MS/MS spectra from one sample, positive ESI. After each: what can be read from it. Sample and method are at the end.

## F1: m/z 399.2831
57.0705 = 31
67.8953 = 41
69.0702 = 55 "C5H9+"
71.0859 = 31
81.0700 = 32
83.0857 = 39
87.0555 = 331 "C3H7N2O+"
88.0395 = 596 "C3H6NO2+"
95.0857 = 106 "C7H11+"
97.1009 = 28
109.1012 = 41 "C8H13+"
133.0603 = 1000 "C4H9N2O3+"
224.7745 = 27
231.2095 = 36
249.2209 = 94 "C17H29O+"
346.6924 = 27
Interpretation: C21H39N2O5+; most likely C21H38N2O5 as [M+H]+. No structure assigned. (p = 0.97). It comes off at 1130 s.
Possible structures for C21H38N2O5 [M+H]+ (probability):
  CCCCCCCCC(=O)CCCCCCCC(=O)NC(CC(N)=O)C(=O)O (in silico), p=0.18
  CCCCCCCC(=O)CCCCCCCCC(=O)NC(CC(N)=O)C(=O)O (in silico), p=0.04
  other, p=0.78

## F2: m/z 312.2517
57.0704 = 435 "C4H9+"
69.0703 = 319 "C5H9+"
71.0859 = 326 "C5H11+"
81.0701 = 540 "C6H9+"
83.0857 = 627 "C6H11+"
85.1013 = 305 "C6H13+"
95.0856 = 437 "C7H11+"
97.1012 = 708 "C7H13+"
100.0395 = 235 "C4H6NO2+"
109.1011 = 434 "C8H13+"
111.1168 = 258 "C8H15+"
121.1008 = 387 "C9H13+"
123.1165 = 467 "C9H15+"
125.0956 = 177 "C8H13O+"
135.1163 = 450 "C10H15+"
137.1318 = 284 "C10H17+"
149.1318 = 450 "C11H17+"
163.1474 = 358 "C12H19+"
219.2098 = 935 "C16H27+ loss of C2H7NO3"
237.2204 = 838 "C16H29O+ loss of C2H5NO2"
266.2465 = 1000 "C17H32NO+ loss of CH2O2"
284.2567 = 183 "C17H34NO2+ loss of CO"
Interpretation: Ion formula C18H34NO3+; adduct and structure open. (p = 1.00). It comes off at 1135 s.

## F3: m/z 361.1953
67.8961 = 68
98.9840 = 63
106.0498 = 232 "C3H8NO3+"
121.1010 = 49 "C9H13+"
135.1162 = 81 "C10H15+"
142.1518 = 33
145.0601 = 1000 "C5H9N2O3+"
157.1212 = 47 "C9H17O2+"
161.9502 = 36
163.0709 = 53 "C5H11N2O4+"
163.1111 = 63 "C11H15O+"
181.1213 = 151 "C11H17O2+"
198.1478 = 155 "C11H20NO2+"
210.1486 = 172 "C12H20NO2+"
228.1588 = 440 "C12H22NO3+"
256.1536 = 222 "C13H22NO4+"
325.1752 = 148 "C16H25N2O5+ loss of 2 H2O"
343.1842 = 163
Interpretation: C16H29N2O7+; most likely C16H28N2O7 as [M+H]+. No structure assigned. (p = 0.98). It comes off at 1124 s.
Possible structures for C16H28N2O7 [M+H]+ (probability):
  O=C(O)CCCCCCCCCC(=O)NCC(=O)NC(CO)C(=O)O (in silico), p=0.12
  other, p=0.88

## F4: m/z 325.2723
55.0548 = 152 "C4H7+"
57.0340 = 246 "C3H5O+"
57.0704 = 200 "C4H9+"
67.0546 = 227 "C5H7+"
69.0702 = 541 "C5H9+"
71.0859 = 163 "C5H11+"
81.0701 = 417 "C6H9+"
83.0857 = 517 "C6H11+"
85.1012 = 82 "C6H13+"
93.0699 = 127 "C7H9+"
95.0856 = 486 "C7H11+"
97.0648 = 96 "C6H9O+"
97.1012 = 353 "C7H13+"
107.0854 = 111 "C8H11+"
109.1011 = 232 "C8H13+"
111.1166 = 126 "C8H15+"
121.1009 = 229 "C9H13+"
123.1163 = 81 "C9H15+"
135.1162 = 233 "C10H15+"
149.1322 = 106 "C11H17+"
251.2357 = 93 "C17H31O+ loss of C3H6O2"
325.2720 = 1000 "C20H37O3+ (precursor)"
Interpretation: C20H37O3+; most likely C20H38O4 as [M+H-H2O]+. No structure assigned. Likely class: Glycerolipids. (p = 0.91). It comes off at 1121 s.

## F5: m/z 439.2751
67.8975 = 12
110.0212 = 11 "C3H5NNaO2+"
128.0315 = 177 "C3H7NNaO3+"
172.1540 = 6
227.0624 = 7
258.2422 = 7
334.2325 = 15
352.2440 = 258 "C18H35NNaO4+ loss of C3H5NO2"
389.9944 = 6
421.2651 = 127 "C21H38N2NaO5+ loss of H2O"
439.2760 = 1000 "C21H40N2NaO6+ (precursor)"
Interpretation: C21H40N2NaO6+; most likely C21H40N2O6 as [M+Na]+. No structure assigned. (p = 0.99). It comes off at 1134 s.
Possible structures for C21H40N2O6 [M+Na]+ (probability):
  CCCCCCCCCCCCCC(O)CC(=O)NCC(=O)NC(CO)C(=O)O (in silico), p=0.07
  CC(C)CCCCCCCCCCC(O)CC(=O)NCC(=O)NC(CO)C(=O)O (in silico), p=0.05
  other, p=0.88

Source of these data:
Sample origin: Lutibacter oceani
Instrument: Q Exactive Plus
Study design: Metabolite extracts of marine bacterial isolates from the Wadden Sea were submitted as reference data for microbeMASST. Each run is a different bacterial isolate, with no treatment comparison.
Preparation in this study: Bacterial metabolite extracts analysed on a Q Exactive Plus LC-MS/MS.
Material: bacterial metabolite extract
Setting: Wadden Sea isolate
Project: microbeMASST submission MPI Bremen
